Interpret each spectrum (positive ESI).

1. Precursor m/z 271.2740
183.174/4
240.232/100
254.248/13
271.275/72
Composition C16H35N2O+; not identified further. RT = 0.8 min.
Peaks:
  m/z 183.174 C12H23O+ (loss of C4H12N2)
  m/z 240.232 C15H30NO+ (loss of CH5N)
  m/z 254.248 C16H32NO+ (loss of NH3)
  m/z 271.275 C16H35N2O+ precursor

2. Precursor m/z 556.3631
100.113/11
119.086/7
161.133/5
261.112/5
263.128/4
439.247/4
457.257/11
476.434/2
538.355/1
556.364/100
The ion is best explained as C33H50NO6+. RT = 0.9 min.
Peaks:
  m/z 100.113 C6H14N+
  m/z 119.086 C9H11+
  m/z 161.133 C12H17+
  m/z 261.112 C15H17O4+
  m/z 263.128 C15H19O4+
  m/z 439.247 C27H35O5+ (loss of C6H15NO)
  m/z 457.257 C27H37O6+ (loss of C6H13N)
  m/z 538.355 C33H48NO5+ (loss of H2O)
  m/z 556.364 C33H50NO6+ precursor

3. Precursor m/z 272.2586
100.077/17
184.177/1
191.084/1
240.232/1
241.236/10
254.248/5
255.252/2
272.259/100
Likely formula C16H33NO2 ([M+H]+, ion C16H34NO2+). RT = 1.0 min.
Peaks:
  m/z 100.077 C5H10NO+ (loss of C11H24O)
  m/z 240.232 C15H30NO+ (loss of CH4O)
  m/z 254.248 C16H32NO+ (loss of H2O)
  m/z 272.259 C16H34NO2+ precursor
Structure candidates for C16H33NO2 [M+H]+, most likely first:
  4-dodecyl-4-oxidomorpholin-4-ium, CCCCCCCCCCCC[N+]1([O-])CCOCC1: 0.23
  not listed: 0.77

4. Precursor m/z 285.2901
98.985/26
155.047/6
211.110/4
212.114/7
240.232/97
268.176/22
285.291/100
Likely formula C17H36N2O ([M+H]+, ion C17H37N2O+). RT = 1.1 min.
Peaks:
  m/z 240.232 C15H30NO+ (loss of C2H7N)
  m/z 285.291 C17H37N2O+ precursor
Structure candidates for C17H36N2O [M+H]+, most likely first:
  N-[3-(Dimethylamino)propyl]dodecanamide, CCCCCCCCCCCC(=O)NCCCN(C)C: 0.29
  N-[2-(dimethylamino)ethyl]tridecanamide, CCCCCCCCCCCCC(=O)NCCN(C)C: 0.07
  not listed: 0.64

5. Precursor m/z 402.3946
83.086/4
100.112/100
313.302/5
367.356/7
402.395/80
Composition C24H52NO3+; not identified further. RT = 2.7 min.
Peaks:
  m/z 83.086 C6H11+
  m/z 100.112 C6H14N+
  m/z 367.356 C24H47O2+ (loss of H2O + NH3)
  m/z 402.395 C24H52NO3+ precursor

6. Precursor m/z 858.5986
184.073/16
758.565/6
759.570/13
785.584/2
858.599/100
Level 3: PC 42:8 | C50H84NO8P | [M+H]+. RT = 6.3 min.
Peaks:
  m/z 184.073 C5H15NO4P+
  m/z 758.565 C49H77NO3P+ (loss of CH8O5)
  m/z 759.570 C46H80O6P+ (loss of C4H5NO2)
  m/z 785.584 C48H82O6P+ (loss of C2H3NO2)
  m/z 858.599 C50H85NO8P+ precursor

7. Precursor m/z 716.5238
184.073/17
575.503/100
Composition C39H75NO8P+; not identified further. Class: Glycerophospholipids. RT = 6.4 min.
Peaks:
  m/z 184.073 C5H15NO4P+
  m/z 575.503 C37H67O4+ (loss of C2H8NO4P)

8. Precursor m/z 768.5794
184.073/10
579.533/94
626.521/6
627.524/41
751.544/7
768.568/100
Likely formula C40H79O10P ([M+NH4]+, ion C40H83NO10P+). Class: Glycerophospholipids. RT = 6.4 min.
Peaks:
  m/z 184.073 C5H15NO4P+
  m/z 579.533 C37H71O4+ (loss of C3H12NO6P)
  m/z 627.524 C37H71O7+ (loss of C3H12NO3P)
  m/z 768.568 C40H83NO10P+ precursor

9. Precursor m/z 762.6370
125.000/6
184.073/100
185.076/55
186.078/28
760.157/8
ether phosphatidylcholine; PC O-35:0; C43H88NO7P; [M+H]+. Sum composition; the individual chains are not resolved. RT = 6.7 min.
Peaks:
  m/z 125.000 C2H6O4P+
  m/z 184.073 C5H15NO4P+

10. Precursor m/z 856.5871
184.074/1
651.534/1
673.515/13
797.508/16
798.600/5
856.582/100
Likely formula C48H84NO8P ([M+Na]+, ion C48H84NNaO8P+). Class: Glycerophospholipids. RT = 6.7 min.
Peaks:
  m/z 797.508 C45H75NaO8P+ (loss of C3H9N)
  m/z 856.582 C48H84NNaO8P+ precursor

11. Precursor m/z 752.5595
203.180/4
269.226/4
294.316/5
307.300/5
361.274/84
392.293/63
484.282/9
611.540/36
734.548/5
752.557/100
Composition C43H79NO7P+; not identified further. Class: Glycerophospholipids. RT = 7.2 min.
Peaks:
  m/z 203.180 C15H23+
  m/z 269.226 C20H29+
  m/z 294.316 C20H40N+
  m/z 307.300 C21H39O+
  m/z 361.274 C23H37O3+
  m/z 392.293 C20H43NO4P+
  m/z 484.282 C25H43NO6P+
  m/z 611.540 C41H71O3+ (loss of C2H8NO4P)
  m/z 734.548 C43H77NO6P+ (loss of H2O)
  m/z 752.557 C43H79NO7P+ precursor

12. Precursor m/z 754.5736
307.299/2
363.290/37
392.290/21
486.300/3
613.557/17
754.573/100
Composition C43H81NO7P+; not identified further. Class: Glycerophospholipids. RT = 7.5 min.
Peaks:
  m/z 307.299 C21H39O+
  m/z 363.290 C23H39O3+
  m/z 486.300 C25H45NO6P+
  m/z 613.557 C41H73O3+ (loss of C2H8NO4P)
  m/z 754.573 C43H81NO7P+ precursor

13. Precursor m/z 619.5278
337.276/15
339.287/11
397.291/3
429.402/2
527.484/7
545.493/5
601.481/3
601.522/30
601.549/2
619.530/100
Likely formula C39H70O5 ([M+H]+, ion C39H71O5+). Class: Glycerolipids. RT = 7.6 min.
Peaks:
  m/z 337.276 C21H37O3+
  m/z 527.484 C36H63O2+ (loss of C3H8O3)
  m/z 545.493 C36H65O3+ (loss of C3H6O2)
  m/z 601.522 C39H69O4+ (loss of H2O)
  m/z 619.530 C39H71O5+ precursor

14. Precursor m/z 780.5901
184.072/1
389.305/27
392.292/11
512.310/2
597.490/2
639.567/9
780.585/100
Level 3: C45H82NO7P | [M+H]+ | PE O-40:5 or isomer. RT = 7.7 min.
Peaks:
  m/z 389.305 C25H41O3+
  m/z 392.292 C20H43NO4P+
  m/z 780.585 C45H83NO7P+ precursor

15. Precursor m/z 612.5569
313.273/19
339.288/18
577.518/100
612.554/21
Likely formula C37H70O5 ([M+NH4]+, ion C37H74NO5+). Class: Glycerolipids. RT = 8.0 min.
Peaks:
  m/z 313.273 C19H37O3+
  m/z 339.288 C21H39O3+
  m/z 577.518 C37H69O4+ (loss of H2O + NH3)
  m/z 612.554 C37H74NO5+ precursor

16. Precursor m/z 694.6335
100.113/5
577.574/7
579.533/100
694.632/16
Tentative composition C43H84NO5+. RT = 8.0 min.
Peaks:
  m/z 100.113 C6H14N+
  m/z 577.574 C42H73+ (loss of CH11NO5)
  m/z 579.533 C37H71O4+ (loss of C6H13NO)
  m/z 694.632 C43H84NO5+ precursor

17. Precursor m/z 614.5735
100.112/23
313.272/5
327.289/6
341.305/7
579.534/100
Composition C37H76NO5+; not identified further. Class: Glycerolipids. RT = 8.4 min.
Peaks:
  m/z 327.289 C20H39O3+
  m/z 341.305 C21H41O3+
  m/z 579.534 C37H71O4+ (loss of H2O + NH3)

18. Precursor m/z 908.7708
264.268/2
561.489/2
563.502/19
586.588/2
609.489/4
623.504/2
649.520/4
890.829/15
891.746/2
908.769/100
triacylglycerol; TG 55:7; C58H98O6; [M+NH4]+. Sum composition; the individual chains are not resolved. RT = 10.1 min.
Peaks:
  m/z 264.268 C18H34N+
  m/z 561.489 C36H65O4+
  m/z 563.502 C36H67O4+
  m/z 609.489 C40H65O4+
  m/z 623.504 C41H67O4+
  m/z 649.520 C43H69O4+
  m/z 891.746 C58H99O6+ (loss of NH3)
  m/z 908.769 C58H102NO6+ precursor

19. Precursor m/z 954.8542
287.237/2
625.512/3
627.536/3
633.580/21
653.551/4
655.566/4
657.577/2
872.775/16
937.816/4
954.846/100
Composition C61H112NO6+; not identified further. Class: Glycerolipids. RT = 10.8 min.
Peaks:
  m/z 287.237 C20H31O+
  m/z 627.536 C41H71O4+
  m/z 633.580 C41H77O4+
  m/z 653.551 C43H73O4+
  m/z 655.566 C43H75O4+
  m/z 872.775 C55H102NO6+ (loss of C6H10)
  m/z 954.846 C61H112NO6+ precursor

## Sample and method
Organism: Homo sapiens
Study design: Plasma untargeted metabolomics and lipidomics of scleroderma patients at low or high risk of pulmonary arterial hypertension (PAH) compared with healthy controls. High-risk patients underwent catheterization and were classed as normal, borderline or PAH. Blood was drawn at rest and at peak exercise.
Run details: material: plasma; clinical group: healthy control; method: reversed-phase LC-MS, positive mode, QTOF; treatment: rest
Data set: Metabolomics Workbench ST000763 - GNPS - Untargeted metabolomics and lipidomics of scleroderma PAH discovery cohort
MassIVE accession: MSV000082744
